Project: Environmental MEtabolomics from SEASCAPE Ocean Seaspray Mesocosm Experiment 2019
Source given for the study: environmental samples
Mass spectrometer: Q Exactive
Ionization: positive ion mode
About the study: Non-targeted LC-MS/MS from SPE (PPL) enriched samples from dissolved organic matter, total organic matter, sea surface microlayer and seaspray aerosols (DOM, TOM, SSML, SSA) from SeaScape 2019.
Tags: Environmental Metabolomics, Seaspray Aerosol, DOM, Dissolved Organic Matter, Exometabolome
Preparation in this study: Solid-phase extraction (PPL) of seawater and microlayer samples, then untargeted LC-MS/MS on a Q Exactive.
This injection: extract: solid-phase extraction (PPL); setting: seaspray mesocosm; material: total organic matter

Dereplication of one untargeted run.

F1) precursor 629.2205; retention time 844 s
strong (>30%): 513.1374 [C24H26NaO11+ (C6H12O2 lost)]
medium (5-30%): 277.0686 [C12H14NaO6+] 375.1420 [C18H24NaO7+] 513.0764 514.1407
weak (<5%): 513.0435
C30H38NaO13+; most likely C30H38O13 as [M+Na]+. No structure assigned.

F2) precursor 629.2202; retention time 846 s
strong (>30%): 375.1416 [C18H24NaO7+] 513.1367 [C24H26NaO11+ (C6H12O2 lost)]
medium (5-30%): 277.0686 [C12H14NaO6+] 376.1463 513.0416 513.0760 514.1401
C30H38NaO13+; most likely C30H38O13 as [M+Na]+. No structure assigned.

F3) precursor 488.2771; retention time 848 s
strong (>30%): 184.0733 [C5H15NO4P+]
medium (5-30%): 86.0964 [C5H12N+] 125.0001 [C2H6O4P+] 149.0236 [C8H5O3+] 150.0264 194.0537
weak (<5%): 104.1072 [C5H14NO+]
Fragments are those of a lysophosphatidylcholine. Mass fits LPC 16:4, C24H42NO7P, as [M+H]+.

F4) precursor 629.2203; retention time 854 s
strong (>30%): 277.0685 [C12H14NaO6+] 375.1417 [C18H24NaO7+]
medium (5-30%): 278.0718 376.1449
weak (<5%): 149.0237 [C8H5O3+]
C30H38NaO13+; most likely C30H38O13 as [M+Na]+. No structure assigned.

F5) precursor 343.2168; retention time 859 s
strong (>30%): 327.1859 [C23H23N2+ (CH4 lost)] 343.2173 [C24H27N2+ (precursor)]
medium (5-30%): 313.1703 [C22H21N2+ (C2H6 lost)] 328.1931 [C23H24N2+•] 329.2001
weak (<5%): 158.0966 [C11H12N+ (C13H15N lost)] 263.1544 [C18H19N2+ (C6H8 lost)] 269.1540 287.1539 [C20H19N2+ (C4H8 lost)] 311.1643 314.1742 341.2005
Composition C24H27N2+; not identified further.

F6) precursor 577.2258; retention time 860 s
strong (>30%): 255.0854 [C12H15O6+] 323.1489 [C17H23O6+] 363.1418 [C17H24NaO7+] 461.1422 [C21H26NaO10+ (C6H12O2 lost)] 505.3356 577.2264 [C27H38NaO12+ (precursor)]
medium (5-30%): 193.0497 [C10H9O4+] 217.0860 [C13H13O3+] 227.0529 [C8H12NaO6+] 345.1311 [C17H22NaO6+] 364.1451 375.1418 [C18H24NaO7+] 462.1458 491.1518 [C22H28NaO11+ (C5H10O lost)]
C27H38NaO12+; most likely C27H38O12 as [M+Na]+. No structure assigned.

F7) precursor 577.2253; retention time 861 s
strong (>30%): 255.0852 323.1486 [C17H23O6+] 363.1415 [C17H24NaO7+] 461.1419 [C21H26NaO10+ (C6H12O2 lost)] 505.3350 577.2257 [C27H38NaO12+ (precursor)]
medium (5-30%): 193.0495 [C10H9O4+] 217.0858 [C13H13O3+] 227.0528 [C8H12NaO6+] 345.1310 [C17H22NaO6+] 364.1449 375.1412 [C18H24NaO7+] 462.1451 491.1525 [C22H28NaO11+ (C5H10O lost)]
C27H38NaO12+; most likely C27H38O12 as [M+Na]+. No structure assigned.

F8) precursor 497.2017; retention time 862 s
strong (>30%): 149.0232 [C8H5O3+] 207.0651 [C11H11O4+]
medium (5-30%): 59.0487 [C3H7O+] 99.0074 [C4H3O3+] 157.0495 [C7H9O4+] 189.0546 [C11H9O3+] 196.1329 247.0957 [C14H15O4+] 323.1485 [C17H23O6+ (C7H10O5 lost)] 480.2848
weak (<5%): 73.0646 [C4H9O+] 193.0496 [C10H9O4+] 209.1168 [C12H17O3+] 305.0678
Composition C24H33O11+; not identified further.

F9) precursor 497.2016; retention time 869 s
strong (>30%): 99.0075 [C4H3O3+] 149.0233 [C8H5O3+] 157.0496 [C7H9O4+] 207.0651 [C11H11O4+]
medium (5-30%): 59.0490 [C3H7O+] 189.0550 [C11H9O3+] 196.1324 323.1492 [C17H23O6+ (C7H10O5 lost)]
Composition C24H33O11+; not identified further.

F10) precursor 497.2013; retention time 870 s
strong (>30%): 149.0234 [C8H5O3+] 157.0496 [C7H9O4+] 207.0652 [C11H11O4+]
medium (5-30%): 59.0491 [C3H7O+] 99.0075 [C4H3O3+] 189.0547 [C11H9O3+] 323.1494 [C17H23O6+ (C7H10O5 lost)]
weak (<5%): 105.0335 [C7H5O+]
Composition C24H33O11+; not identified further.

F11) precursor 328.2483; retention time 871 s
strong (>30%): 140.1072 [C8H14NO+ (C10H20O3 lost)] 158.1178 [C8H16NO2+ (C10H18O2 lost)] 176.1284 [C8H18NO3+ (C10H16O lost)]
medium (5-30%): 95.0855 99.0804 123.0806 [C8H11O+] 135.1170 [C10H15+ (C8H19NO4 lost)] 141.0912 159.1213 310.2382 [C18H32NO3+ (H2O lost)]
weak (<5%): 81.0698 177.1319 328.2489 [C18H34NO4+ (precursor)]
C18H33NO4, [M+H]+, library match (level 2). SMILES CC(C)CC1NC(=O)CCCCCCCC(C)OC(=O)CC1O Regioisomers cannot be ruled out by MS2.

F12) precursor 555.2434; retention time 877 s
strong (>30%): 149.0235 [C8H5O3+] 207.0655 [C11H11O4+] 235.0967 [C13H15O4+] 351.1804 [C19H27O6+]
medium (5-30%): 59.0490 [C3H7O+] 69.0697 [C5H9+] 167.0340 [C8H7O4+] 189.0548 [C11H9O3+] 193.0496 [C10H9O4+] 217.0861 [C13H13O3+] 255.0841 275.1280 [C16H19O4+] 293.1385 [C16H21O5+] 555.2500 [C27H39O12+ (precursor)]
C27H39O12+; most likely C27H38O12 as [M+H]+. No structure assigned. This ion alone may not settle the call.

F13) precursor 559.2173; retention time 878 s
strong (>30%): 149.0235 [C8H5O3+] 193.0498 [C10H9O4+] 341.0662 [C18H13O7+] 385.0928 [C20H17O8+ (C9H18O3 lost)]
medium (5-30%): 69.0698 [C5H9+] 133.0285 [C8H5O2+] 199.0755 [C13H11O2+] 217.0860 [C13H13O3+] 255.0869 [C12H15O6+] 261.1123 [C15H17O4+] 281.1013 [C14H17O6+] 359.0760 [C18H15O8+] 429.1179 [C22H21O9+ (C7H14O2 lost)] 473.1444 [C24H25O10+ (C5H10O lost)]
The ion is best explained as C29H35O11+.

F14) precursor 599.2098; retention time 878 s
strong (>30%): 277.0684 [C12H14NaO6+] 513.1371 [C24H26NaO11+ (C5H10O lost)]
medium (5-30%): 149.0238 [C8H5O3+] 246.2214 264.2321 347.1097 [C16H20NaO7+] 375.1453 511.1721 513.0423 514.1398 527.4168 581.4492
C29H36NaO12+; most likely C29H36O12 as [M+Na]+. No structure assigned.

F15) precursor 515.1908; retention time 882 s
strong (>30%): 149.0234 [C8H5O3+] 193.0496 [C10H9O4+] 341.0655 [C18H13O7+ (C9H18O3 lost)] 359.0766 [C18H15O8+ (C9H16O2 lost)] 385.0920 [C20H17O8+ (C7H14O2 lost)] 429.1176 [C22H21O9+ (C5H10O lost)]
medium (5-30%): 175.0392 [C10H7O3+] 189.0547 [C11H9O3+] 217.0862 [C13H13O3+] 398.1279
weak (<5%): 69.0697 [C5H9+] 199.0755 [C13H11O2+] 207.0654 [C11H11O4+] 261.1128 [C15H17O4+]
Ion formula probably C27H31O10+.

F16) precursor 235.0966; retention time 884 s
strong (>30%): 149.0234 [C8H5O3+ (C5H10O lost)]
medium (5-30%): 69.0697 [C5H9+ (C8H6O4 lost)] 235.0950 [C13H15O4+ (precursor)]
weak (<5%): 167.0340 [C8H7O4+ (C5H8 lost)]
Composition C13H15O4+; not identified further.

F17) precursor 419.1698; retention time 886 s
strong (>30%): 149.0234 [C8H5O3+] 235.0966 [C13H15O4+ (C9H12O4 lost)]
medium (5-30%): 69.0697 [C5H9+] 167.0340 [C8H7O4+]
weak (<5%): 150.0267
Ion formula probably C22H27O8+.

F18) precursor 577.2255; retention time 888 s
strong (>30%): 227.0527 [C8H12NaO6+] 325.1259 [C14H22NaO7+]
medium (5-30%): 129.0522 [C4H10NaO3+] 217.0862 [C13H13O3+] 228.0561 326.1295 351.1445 [C18H23O7+] 461.1431 [C21H26NaO10+ (C6H12O2 lost)] 577.2275 [C27H38NaO12+ (precursor)]
weak (<5%): 255.0474 [C9H12NaO7+] 283.0816 [C13H15O7+]
C27H38NaO12+; most likely C27H38O12 as [M+Na]+. No structure assigned.

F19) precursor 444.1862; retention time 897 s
strong (>30%): 163.0390 [C9H7O3+] 189.0547 [C11H9O3+] 283.0813 [C13H15O7+ (C7H15NO3 lost)] 323.1126 [C16H19O7+ (C4H11NO3 lost)]
medium (5-30%): 73.0646 [C4H9O+] 117.0545 [C5H9O3+] 145.0860 [C7H13O3+] 149.0234 [C8H5O3+] 193.0495 [C10H9O4+] 207.0652 [C11H11O4+] 221.0809 [C12H13O4+]
C20H30NO10+; most likely C20H26O10 as [M+NH4]+. No structure assigned. Class: Benzene and substituted derivatives.

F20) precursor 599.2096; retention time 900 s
strong (>30%): 193.0495 [C10H9O4+] 217.0860 [C13H13O3+] 255.0863 [C12H15O6+] 277.0681 [C12H14NaO6+] 323.1490 [C17H23O6+] 345.1307 [C17H22NaO6+] 511.1581 [C25H28NaO10+ (C4H8O2 lost)]
medium (5-30%): 149.0232 [C8H5O3+] 256.0911 261.1139 324.1524 375.1421 [C18H24NaO7+] 512.1641 541.1750
C29H36NaO12+; most likely C29H36O12 as [M+Na]+. No structure assigned.
Candidates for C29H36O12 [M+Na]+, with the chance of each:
- CC(C)(COC(=O)c1ccc(C(=O)OCCOCCO)cc1)COC(=O)c1ccc(C(=O)OCCOCCO)cc1 (in silico): 16%
- something else: 84%

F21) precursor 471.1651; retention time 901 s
strong (>30%): 149.0235 [C8H5O3+]
medium (5-30%): 189.0549 [C11H9O3+] 193.0497 [C10H9O4+] 217.0861 [C13H13O3+] 261.1121 [C15H17O4+] 341.0659 [C18H13O7+ (C7H14O2 lost)] 359.0762 [C18H15O8+ (C7H12O lost)] 385.0923 [C20H17O8+ (C5H10O lost)]
weak (<5%): 69.0705 [C5H9+] 199.0753 [C13H11O2+]
C25H27O9+ fits the precursor and fragments; [M+H]+ of C25H26O9. Structure not assigned.

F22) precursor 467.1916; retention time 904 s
strong (>30%): 149.0235 [C8H5O3+]
medium (5-30%): 69.0697 [C5H9+] 99.0076 [C4H3O3+] 167.0339 [C8H7O4+] 184.0740 185.0799 [C9H13O4+] 189.0549 [C11H9O3+] 207.0646 [C11H11O4+] 235.0962 [C13H15O4+] 253.1070 [C13H17O5+] 293.1389 [C16H21O5+ (C7H10O5 lost)] 300.9730 391.1395 [C20H23O8+ (C3H8O2 lost)]
weak (<5%): 157.0497 [C7H9O4+]
Composition C23H31O10+; not identified further.

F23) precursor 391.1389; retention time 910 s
strong (>30%): 149.0234 [C8H5O3+]
medium (5-30%): 69.0697 [C5H9+] 167.0340 [C8H7O4+] 189.0547 [C11H9O3+] 235.0963 [C13H15O4+ (C7H8O4 lost)] 391.1387 [C20H23O8+ (precursor)]
C20H23O8+; most likely C20H22O8 as [M+H]+. No structure assigned.

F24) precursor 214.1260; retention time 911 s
strong (>30%): 102.0006 [C3H4NOS+ (C8H16 lost)] 214.1260 [C11H20NOS+ (precursor)]
medium (5-30%): 57.0697 [C4H9+ (*CCCC)] 71.0853 [C5H11+ (*CCCCC)]
Octhilinone, CCCCCCCCn1sccc1=O; C11H19NOS, [M+H]+. No standard was run.
Candidates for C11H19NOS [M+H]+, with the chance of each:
- Octhilinone, CCCCCCCCn1sccc1=O: 97%
- something else: 3%

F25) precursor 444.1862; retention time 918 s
strong (>30%): 73.0647 [C4H9O+] 145.0860 [C7H13O3+] 163.0392 [C9H7O3+]
medium (5-30%): 87.0440 [C4H7O2+] 117.0547 [C5H9O3+] 149.0236 [C8H5O3+] 150.0268 189.0548 [C11H9O3+] 193.0498 [C10H9O4+] 207.0652 [C11H11O4+] 221.0808 [C12H13O4+] 283.0810 [C13H15O7+ (C7H15NO3 lost)] 323.1127 [C16H19O7+ (C4H11NO3 lost)]
C20H30NO10+; most likely C20H26O10 as [M+NH4]+. No structure assigned.

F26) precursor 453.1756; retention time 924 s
strong (>30%): 113.0233 [C5H5O3+] 149.0234 [C8H5O3+] 163.0391 [C9H7O3+] 193.0497 [C10H9O4+] 391.1390 [C20H23O8+ (C2H6O2 lost)]
medium (5-30%): 69.0697 [C5H9+] 164.0424 181.0497 [C9H9O4+] 199.0966 [C10H15O4+] 217.0860 [C13H13O3+] 249.1122 [C14H17O4+] 255.0865 [C12H15O6+ (C10H14O4 lost)] 323.1490 [C17H23O6+ (C5H6O4 lost)] 392.1424
C22H29O10+; most likely C22H28O10 as [M+H]+. No structure assigned.

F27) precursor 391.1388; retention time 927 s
strong (>30%): 163.0392 [C9H7O3+] 193.0498 [C10H9O4+ (C10H14O4 lost)] 391.1392 [C20H23O8+ (precursor)]
medium (5-30%): 69.0698 [C5H9+] 149.0235 [C8H5O3+] 164.0426 175.0393 [C10H7O3+] 181.0498 [C9H9O4+] 249.1123 [C14H17O4+ (C6H6O4 lost)]
weak (<5%): 113.0234 [C5H5O3+] 194.0531
Composition C20H23O8+; not identified further.

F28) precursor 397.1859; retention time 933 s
strong (>30%): 149.0233 [C8H5O3+] 189.0547 [C11H9O3+] 249.0759 [C13H13O5+ (C7H16O3 lost)] 253.1069 [C13H17O5+ (C7H12O3 lost)] 281.1020 [C14H17O6+ (C6H12O2 lost)] 293.1385 [C16H21O5+ (C4H8O3 lost)] 321.1336 [C17H21O6+ (C3H8O2 lost)]
medium (5-30%): 59.0490 [C3H7O+] 115.0759 [C6H11O2+] 163.0389 [C9H7O3+] 207.0653 [C11H11O4+ (C9H18O4 lost)] 307.1209
weak (<5%): 161.0966 [C11H13O+] 187.1136
C20H29O8+; most likely C20H28O8 as [M+H]+. No structure assigned.

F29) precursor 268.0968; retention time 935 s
strong (>30%): 268.0974 [C16H14NO3+ (precursor)]
medium (5-30%): 212.1075 [C14H14NO+ (C2O2 lost)]
weak (<5%): 184.1123 [C13H14N+ (C3O3 lost)] 213.1109 227.1188 240.1026 [C15H14NO2+ (CO lost)]
Composition C16H14NO3+; not identified further. Class: Coumarins and derivatives.
Candidates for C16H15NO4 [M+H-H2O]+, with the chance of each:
- Coumarin 343, O=C(O)c1cc2cc3c4c(c2oc1=O)CCCN4CCC3: 30%
- something else: 70%

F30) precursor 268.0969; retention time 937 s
strong (>30%): 268.0973 [C16H14NO3+ (precursor)]
medium (5-30%): 212.1074 [C14H14NO+ (C2O2 lost)]
weak (<5%): 184.1126 [C13H14N+ (C3O3 lost)] 213.1109 240.1023 [C15H14NO2+ (CO lost)]
Composition C16H14NO3+; not identified further. Class: Coumarins and derivatives.
Candidates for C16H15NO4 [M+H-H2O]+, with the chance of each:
- Coumarin 343, O=C(O)c1cc2cc3c4c(c2oc1=O)CCCN4CCC3: 30%
- something else: 70%

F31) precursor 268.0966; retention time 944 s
strong (>30%): 268.0971 [C16H14NO3+ (precursor)]
medium (5-30%): 212.1072 [C14H14NO+ (C2O2 lost)]
weak (<5%): 184.1124 [C13H14N+ (C3O3 lost)] 213.1101 240.1021 [C15H14NO2+ (CO lost)]
Composition C16H14NO3+; not identified further. Class: Coumarins and derivatives.
Candidates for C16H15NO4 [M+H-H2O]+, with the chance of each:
- Coumarin 343, O=C(O)c1cc2cc3c4c(c2oc1=O)CCCN4CCC3: 30%
- something else: 70%

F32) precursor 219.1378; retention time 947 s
strong (>30%): 173.1325 [C13H17+ (CH2O2 lost)] 219.1376 [C14H19O2+ (precursor)]
medium (5-30%): 119.0854 [C9H11+ (C5H8O2 lost)] 131.0855 [C10H11+ (C4H8O2 lost)] 145.1012 [C11H13+ (C3H6O2 lost)] 159.1169 [C12H15+ (C2H4O2 lost)] 177.0910 [C11H13O2+ (C3H6 lost)] 191.1430 [C13H19O+ (CO lost)]
weak (<5%): 201.1275 [C14H17O+ (H2O lost)]
Composition C14H19O2+; not identified further.

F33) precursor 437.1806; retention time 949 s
strong (>30%): 149.0234 [C8H5O3+] 253.1072 [C13H17O5+ (C9H12O4 lost)]
medium (5-30%): 69.0697 [C5H9+] 99.0075 [C4H3O3+] 150.0267 167.0340 [C8H7O4+] 185.0809 [C9H13O4+] 217.0861 [C13H13O3+] 235.0966 [C13H15O4+]
weak (<5%): 254.1106
Composition C22H29O9+; not identified further.
Candidates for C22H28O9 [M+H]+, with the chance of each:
- CC(C)(CO)COC(=O)c1ccc(C(=O)OCC(C)(C)COC(=O)C=CC(=O)O)cc1 (in silico): 13%
- something else: 87%
